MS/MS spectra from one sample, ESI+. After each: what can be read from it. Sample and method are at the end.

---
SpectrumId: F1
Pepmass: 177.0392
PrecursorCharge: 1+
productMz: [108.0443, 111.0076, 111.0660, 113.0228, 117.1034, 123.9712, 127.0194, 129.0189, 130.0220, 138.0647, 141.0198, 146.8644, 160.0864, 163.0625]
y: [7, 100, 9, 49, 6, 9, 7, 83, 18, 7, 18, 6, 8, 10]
annotation: [null, "C5H3O3+ (loss of CH6O3)", null, "C5H5O3+ (loss of CH2O2 + H2O)", null, null, null, "C5H5O4+ (loss of CH4O2)", null, null, null, null, null, null]
Assignment: Ion formula C6H9O6+; adduct and structure open. Elutes at 0.8 min. Collision energy 15.
Chance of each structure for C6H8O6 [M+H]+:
Ascorbic acid, O=C1OC(C(O)CO)C(O)=C1O: 0.44
5-(1,2-dihydroxyethyl)-3-hydroxyoxolane-2,4-dione, O=C1OC(C(O)CO)C(=O)C1O: 0.10
other: 0.46

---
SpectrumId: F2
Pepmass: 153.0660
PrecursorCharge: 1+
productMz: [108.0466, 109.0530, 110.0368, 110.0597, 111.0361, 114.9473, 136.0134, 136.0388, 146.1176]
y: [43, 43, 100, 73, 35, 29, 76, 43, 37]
annotation: [null, null, null, "C6H8NO+ (loss of HNCO)", null, null, null, "C7H6NO2+ (loss of NH3)", null]
Assignment: Ion formula C7H9N2O2+; adduct and structure open. Elutes at 0.9 min. Collision energy 15.
Chance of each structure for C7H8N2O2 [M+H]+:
N1-Methyl-2-pyridone-5-carboxamide, Cn1cc(C(N)=O)ccc1=O: 0.26
other: 0.74

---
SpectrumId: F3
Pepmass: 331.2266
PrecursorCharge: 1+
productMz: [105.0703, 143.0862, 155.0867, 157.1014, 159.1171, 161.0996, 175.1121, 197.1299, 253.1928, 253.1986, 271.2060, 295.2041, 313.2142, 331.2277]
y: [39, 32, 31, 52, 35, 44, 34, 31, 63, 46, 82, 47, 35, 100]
annotation: ["C8H9+", "C11H11+", "C12H11+", "C12H13+", "C12H15+", null, "C12H15O+", null, null, null, "C19H27O+ (loss of C2H4O2)", "C21H27O+ (loss of 2 H2O)", "C21H29O2+ (loss of H2O)", "C21H31O3+ precursor"]
Assignment: Ion formula C21H31O3+; adduct and structure open. Elutes at 5.9 min. Collision energy 15.

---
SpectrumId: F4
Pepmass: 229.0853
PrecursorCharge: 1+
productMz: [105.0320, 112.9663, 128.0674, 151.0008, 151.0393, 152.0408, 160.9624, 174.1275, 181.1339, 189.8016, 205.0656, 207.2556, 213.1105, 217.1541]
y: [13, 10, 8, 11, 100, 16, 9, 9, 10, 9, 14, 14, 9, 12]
annotation: [null, null, null, null, "C8H7O3+ (loss of C6H6)", null, null, null, null, null, null, null, null, null]
Assignment: Ion formula C14H13O3+; adduct and structure open. Elutes at 8.2 min. Collision energy 15.
Chance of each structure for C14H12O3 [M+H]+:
oxybenzone, COc1ccc(C(=O)c2ccccc2)c(O)c1: 0.32
(2-hydroxy-5-methoxyphenyl)-phenylmethanone, COc1ccc(O)c(C(=O)c2ccccc2)c1: 0.03
other: 0.65

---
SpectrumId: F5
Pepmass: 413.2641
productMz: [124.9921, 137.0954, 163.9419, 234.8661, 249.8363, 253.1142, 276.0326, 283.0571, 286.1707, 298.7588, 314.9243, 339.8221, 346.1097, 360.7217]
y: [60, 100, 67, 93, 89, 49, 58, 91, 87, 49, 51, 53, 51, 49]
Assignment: Not annotated. Elutes at 5.3 min. Collision energy 15.

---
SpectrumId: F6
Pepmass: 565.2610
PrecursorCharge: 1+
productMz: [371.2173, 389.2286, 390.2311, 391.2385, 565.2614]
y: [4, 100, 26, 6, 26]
annotation: [null, "C21H34NaO5+", null, null, "C27H42NaO11+ precursor"]
Assignment: Ion C27H42NaO11+, likely [M+Na]+ of C27H42O11; structure open. Elutes at 6.0 min. Collision energy 15.
Chance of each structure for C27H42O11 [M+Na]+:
Cortolone-3-glucuronide, CC12CC(OC3OC(C(=O)O)C(O)C(O)C3O)CCC1CCC1C2C(=O)CC2(C)C1CCC2(O)C(O)CO: 0.21
CC12CCC(O)CC1CCC1C2C(O)CC2(C)C1CCC2(O)C(=O)COC1OC(C(=O)O)C(O)C(O)C1O: 0.11
CC12CCC(OC3OC(C(=O)O)C(O)C(O)C3O)CC1CCC1C2C(O)CC2(C)C1CCC2(O)C(=O)CO: 0.08
CC12CC(=O)C(OC3OC(C(=O)O)C(O)C(O)C3O)CC1CCC1C2C(O)CC2(C)C1CCC2(O)CCO: 0.05
other: 0.55

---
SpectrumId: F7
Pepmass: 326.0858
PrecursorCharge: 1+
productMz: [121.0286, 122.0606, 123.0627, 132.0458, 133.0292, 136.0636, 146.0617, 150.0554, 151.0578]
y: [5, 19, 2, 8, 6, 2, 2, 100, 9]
annotation: ["C7H5O2+", "C7H8NO+", null, "C8H6NO+", "C8H5O2+", null, null, "C8H8NO2+", null]
Assignment: Ion C14H16NO8+, likely [M+H]+ of C14H15NO8; structure open. Elutes at 1.4 min. Collision energy 15.

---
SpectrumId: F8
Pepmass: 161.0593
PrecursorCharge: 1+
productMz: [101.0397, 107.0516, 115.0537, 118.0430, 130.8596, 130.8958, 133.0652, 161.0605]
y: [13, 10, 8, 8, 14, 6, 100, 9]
annotation: ["C8H5+ (loss of C2H4O2)", null, "C9H7+ (loss of CH2O2)", null, null, null, "C9H9O+ (loss of CO)", "C10H9O2+ precursor"]
Assignment: Ion formula C10H9O2+; adduct and structure open. Elutes at 4.2 min. Collision energy 15.

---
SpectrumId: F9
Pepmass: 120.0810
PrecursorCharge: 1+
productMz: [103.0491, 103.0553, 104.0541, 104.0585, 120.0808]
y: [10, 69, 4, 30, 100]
annotation: [null, "C8H7+ (loss of NH3)", null, null, "C8H10N+ precursor"]
Assignment: Ion formula C8H10N+; adduct and structure open. Elutes at 1.9 min. Collision energy 15.

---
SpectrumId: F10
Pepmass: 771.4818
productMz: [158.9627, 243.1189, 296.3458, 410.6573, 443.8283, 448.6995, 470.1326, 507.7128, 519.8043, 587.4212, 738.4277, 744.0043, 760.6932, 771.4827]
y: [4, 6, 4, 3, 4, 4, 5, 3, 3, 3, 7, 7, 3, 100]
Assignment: Not annotated. Elutes at 9.1 min. Collision energy 15.

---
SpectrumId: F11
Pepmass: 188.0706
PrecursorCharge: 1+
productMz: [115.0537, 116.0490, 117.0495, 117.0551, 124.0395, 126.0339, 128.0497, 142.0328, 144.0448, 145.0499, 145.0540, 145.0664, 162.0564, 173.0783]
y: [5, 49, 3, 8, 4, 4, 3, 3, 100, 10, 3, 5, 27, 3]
annotation: ["C9H7+ (loss of C2H3NO2)", "C8H6N+ (loss of C3H4O2)", null, null, null, null, null, null, "C9H6NO+ (loss of C2H4O)", null, null, null, "C9H8NO2+ (loss of C2H2)", null]
Assignment: Ion formula C11H10NO2+; adduct and structure open. Elutes at 2.1 min. Collision energy 15.

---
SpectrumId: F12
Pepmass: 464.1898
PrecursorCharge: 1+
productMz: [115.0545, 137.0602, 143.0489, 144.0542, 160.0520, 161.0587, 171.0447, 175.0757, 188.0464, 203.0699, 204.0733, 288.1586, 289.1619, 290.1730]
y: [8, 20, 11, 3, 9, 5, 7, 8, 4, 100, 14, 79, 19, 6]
annotation: ["C9H7+", "C8H9O2+", "C10H7O+", null, null, "C10H9O2+", "C11H7O2+", "C11H11O2+", null, "C12H11O3+", null, "C17H22NO3+", null, null]
Assignment: Ion C23H30NO9+, likely [M+H]+ of C23H29NO9; structure open. Elutes at 6.2 min. Collision energy 15.
Chance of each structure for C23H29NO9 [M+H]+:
COc1cc(C=CC=CC(=O)N2CCCCC2)ccc1OC1OC(C(=O)O)C(O)C(O)C1O (in silico): 0.21
COc1ccc(C=CC=CC(=O)N2CCCCC2)cc1OC1OC(C(=O)O)C(O)C(O)C1O (in silico): 0.03
other: 0.76

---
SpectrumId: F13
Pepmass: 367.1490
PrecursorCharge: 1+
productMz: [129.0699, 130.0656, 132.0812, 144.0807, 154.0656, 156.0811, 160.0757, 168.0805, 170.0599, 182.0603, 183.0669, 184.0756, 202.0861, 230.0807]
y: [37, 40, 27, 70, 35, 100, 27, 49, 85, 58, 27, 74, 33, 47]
annotation: ["C10H9+", "C9H8N+", "C9H10N+", "C10H10N+", null, "C11H10N+", "C10H10NO+", "C12H10N+", "C11H8NO+", "C12H8NO+", null, "C12H10NO+", "C12H12NO2+", "C13H12NO3+"]
Assignment: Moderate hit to 1-beta-D-Glucopyranosyl-L-tryptophan, c1cccc2c1c(CC(N)C(=O)O)cn2C1OC(CO)C(O)C(O)C1O; C17H22N2O7 as [M+H]+. The formula is firmer than the structure. Elutes at 1.8 min. Collision energy 15.

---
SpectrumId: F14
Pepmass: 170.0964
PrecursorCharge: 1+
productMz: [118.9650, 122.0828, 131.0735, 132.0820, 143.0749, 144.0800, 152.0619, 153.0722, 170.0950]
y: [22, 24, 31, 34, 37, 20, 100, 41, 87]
annotation: [null, null, null, "C9H10N+ (loss of C3H2)", null, "C10H10N+ (loss of C2H2)", null, null, "C12H12N+ precursor"]
Assignment: Ion formula C12H12N+; adduct and structure open. Elutes at 9.5 min. Collision energy 15.

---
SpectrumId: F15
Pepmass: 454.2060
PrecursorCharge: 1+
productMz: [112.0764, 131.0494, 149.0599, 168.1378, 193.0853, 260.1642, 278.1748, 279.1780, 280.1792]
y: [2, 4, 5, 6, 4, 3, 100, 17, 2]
annotation: [null, "C9H7O+", "C9H9O2+", "C10H18NO+", null, null, "C16H24NO3+", null, null]
Assignment: Ion C22H32NO9+, likely [M+H]+ of C22H31NO9; structure open. Elutes at 5.9 min. Collision energy 15.
Chance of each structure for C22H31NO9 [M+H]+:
O=C(O)C1OC(Oc2cc(CCCCC(=O)N3CCCCC3)ccc2O)C(O)C(O)C1O (in silico): 0.08
O=C(O)C1OC(Oc2ccc(CCCCC(=O)N3CCCCC3)cc2O)C(O)C(O)C1O (in silico): 0.08
other: 0.84

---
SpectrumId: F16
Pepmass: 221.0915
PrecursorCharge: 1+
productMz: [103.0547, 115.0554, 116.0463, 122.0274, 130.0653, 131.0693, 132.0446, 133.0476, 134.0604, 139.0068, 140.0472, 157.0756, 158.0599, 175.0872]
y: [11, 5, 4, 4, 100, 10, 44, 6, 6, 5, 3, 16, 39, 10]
annotation: ["C8H7+", "C9H7+", null, null, "C9H8N+ (loss of C2H5NO3)", null, "C8H6NO+ (loss of C3H7NO2)", null, "C8H8NO+ (loss of C3H5NO2)", null, null, "C10H9N2+ (loss of CH2O2 + H2O)", "C10H8NO+ (loss of CH5NO2)", "C10H11N2O+ (loss of CH2O2)"]
Assignment: Ion C11H13N2O3+, likely [M+H]+ of C11H12N2O3; structure open. Elutes at 1.6 min. Collision energy 15.
Chance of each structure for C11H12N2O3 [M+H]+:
Oxindolylalanine, NC(CC1C(=O)Nc2ccccc21)C(=O)O: 0.39
2-amino-3-(3-hydroxyindol-3-yl)propanoic acid, NC(CC1(O)C=Nc2ccccc21)C(=O)O: 0.05
2-(3-amino-2-oxo-3,4-dihydro-1H-quinolin-4-yl)acetic acid, NC1C(=O)Nc2ccccc2C1CC(=O)O: 0.04
NC1CC2(O)C(O)c3ccccc3N2C1=O (in silico): 0.03
other: 0.49

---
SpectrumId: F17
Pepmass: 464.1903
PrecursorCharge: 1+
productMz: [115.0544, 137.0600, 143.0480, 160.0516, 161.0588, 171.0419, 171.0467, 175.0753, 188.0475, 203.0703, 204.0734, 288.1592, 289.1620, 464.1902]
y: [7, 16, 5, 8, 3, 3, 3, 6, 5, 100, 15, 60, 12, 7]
annotation: ["C9H7+", "C8H9O2+", "C10H7O+", null, null, null, null, "C11H11O2+", null, "C12H11O3+", null, "C17H22NO3+", null, "C23H30NO9+ precursor"]
Assignment: Ion C23H30NO9+, likely [M+H]+ of C23H29NO9; structure open. Class: Organooxygen compounds. Elutes at 5.9 min. Collision energy 15.
Chance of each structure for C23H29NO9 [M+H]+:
COc1cc(C=CC=CC(=O)N2CCCCC2)ccc1OC1OC(C(=O)O)C(O)C(O)C1O (in silico): 0.21
COc1ccc(C=CC=CC(=O)N2CCCCC2)cc1OC1OC(C(=O)O)C(O)C(O)C1O (in silico): 0.03
other: 0.76

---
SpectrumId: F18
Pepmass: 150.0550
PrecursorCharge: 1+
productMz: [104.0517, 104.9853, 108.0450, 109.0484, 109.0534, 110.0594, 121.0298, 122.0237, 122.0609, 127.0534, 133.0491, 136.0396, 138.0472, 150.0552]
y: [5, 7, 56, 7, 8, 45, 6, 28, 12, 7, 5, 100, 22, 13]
annotation: [null, null, "C6H6NO+ (loss of C2H2O)", null, null, null, "C7H5O2+ (loss of CH3N)", "C6H4NO2+ (loss of C2H4)", "C7H8NO+ (loss of CO)", null, null, "C7H6NO2+ (loss of CH2)", null, "C8H8NO2+ precursor"]
Assignment: Ion formula C8H8NO2+; adduct and structure open. Elutes at 1.4 min. Collision energy 15.

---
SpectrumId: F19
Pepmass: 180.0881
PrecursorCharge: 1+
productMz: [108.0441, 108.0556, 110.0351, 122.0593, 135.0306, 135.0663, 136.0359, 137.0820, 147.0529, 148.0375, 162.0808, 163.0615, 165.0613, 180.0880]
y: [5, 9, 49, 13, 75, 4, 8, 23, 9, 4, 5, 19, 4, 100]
annotation: [null, "C5H6N3+ (loss of C2H4N2O)", "C4H4N3O+ (loss of C3H6N2)", null, "C5H3N4O+ (loss of C2H7N)", "C6H7N4+ (loss of CH3NO)", null, "C6H9N4+ (loss of HNCO)", null, null, null, "C7H7N4O+ (loss of NH3)", null, null]
Assignment: Ion C7H10N5O+, likely [M+H]+ of C7H9N5O; structure open. Elutes at 1.8 min. Collision energy 15.
Chance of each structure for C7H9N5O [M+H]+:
CN(C)c1nc2nc[nH]c2c(=O)[nH]1: 0.32
other: 0.68

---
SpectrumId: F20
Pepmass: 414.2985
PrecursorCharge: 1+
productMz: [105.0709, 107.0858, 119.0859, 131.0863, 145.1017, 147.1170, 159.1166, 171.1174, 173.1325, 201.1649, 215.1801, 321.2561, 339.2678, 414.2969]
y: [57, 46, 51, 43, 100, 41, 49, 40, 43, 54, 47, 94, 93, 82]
annotation: ["C8H9+", "C8H11+", "C9H11+", "C10H11+", "C11H13+", "C11H15+", "C12H15+", "C13H15+", "C13H17+", "C15H21+", "C16H23+", "C24H33+ (loss of C2H7NO3)", "C24H35O+ (loss of C2H5NO2)", "C26H40NO3+ precursor"]
Assignment: Ion formula C26H40NO3+; adduct and structure open. Elutes at 7.2 min. Collision energy 15.

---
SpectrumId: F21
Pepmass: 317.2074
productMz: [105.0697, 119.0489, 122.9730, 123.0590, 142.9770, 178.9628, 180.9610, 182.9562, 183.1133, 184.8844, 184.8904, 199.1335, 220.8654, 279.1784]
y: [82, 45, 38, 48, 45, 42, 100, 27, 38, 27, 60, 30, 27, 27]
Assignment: Unassigned. Elutes at 8.8 min. Collision energy 15.

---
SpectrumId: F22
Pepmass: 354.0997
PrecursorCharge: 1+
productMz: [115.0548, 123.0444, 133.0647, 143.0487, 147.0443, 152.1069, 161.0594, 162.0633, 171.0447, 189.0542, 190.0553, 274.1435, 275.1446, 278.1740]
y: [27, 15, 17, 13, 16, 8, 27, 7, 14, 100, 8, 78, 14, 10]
annotation: ["C9H7+", "C7H7O2+", "C9H9O+", "C10H7O+", "C9H7O2+", "C9H14NO+", "C10H9O2+", null, "C11H7O2+", "C11H9O3+", null, "C16H20NO3+ (loss of SO3)", null, null]
Assignment: Ion C16H20NO6S+, likely [M+H]+ of C16H19NO6S; structure open. Elutes at 6.4 min. Collision energy 15.
Chance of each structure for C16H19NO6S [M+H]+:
O=C(C=CC=Cc1ccc(O)c(OS(=O)(=O)O)c1)N1CCCCC1 (in silico): 0.08
O=C(C=CC=Cc1ccc(OS(=O)(=O)O)c(O)c1)N1CCCCC1 (in silico): 0.07
other: 0.85

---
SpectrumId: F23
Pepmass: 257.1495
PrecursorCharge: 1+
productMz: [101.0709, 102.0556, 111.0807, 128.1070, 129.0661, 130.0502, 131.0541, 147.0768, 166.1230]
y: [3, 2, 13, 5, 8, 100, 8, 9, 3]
annotation: [null, null, "C7H11O+", "C7H14NO+", "C5H9N2O2+", "C5H8NO3+", null, "C5H11N2O3+", null]
Assignment: Ion C12H21N2O4+, likely [M+H]+ of C12H20N2O4; structure open. Class: Carboxylic acids and derivatives. Elutes at 3.0 min. Collision energy 15.
Chance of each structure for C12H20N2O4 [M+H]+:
C=CCCCCC(=O)NC(CCC(N)=O)C(=O)O (in silico): 0.08
N(2)-[(2E)-3-methylhex-2-enoyl]-glutamine, CCCC(C)=CC(=O)NC(CCC(N)=O)C(=O)O: 0.03
other: 0.89

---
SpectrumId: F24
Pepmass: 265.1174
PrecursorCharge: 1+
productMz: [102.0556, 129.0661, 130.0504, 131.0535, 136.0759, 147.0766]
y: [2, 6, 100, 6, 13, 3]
annotation: [null, "C5H9N2O2+", "C5H8NO3+ (piece *C(CCC(N)=O)C(=O)O)", null, "C8H10NO+ (piece *NC(=O)Cc1ccccc1)", null]
Assignment: Phenylacetylglutamine, NC(=O)CCC(NC(=O)Cc1ccccc1)C(=O)O; C13H16N2O4, [M+H]+. No standard was run. Elutes at 2.3 min. Collision energy 15.
Chance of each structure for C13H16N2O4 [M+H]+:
Phenylacetylglutamine, NC(=O)CCC(NC(=O)Cc1ccccc1)C(=O)O: 0.94
other: 0.06

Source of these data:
MS platform: Waters SYNAPT G2-S
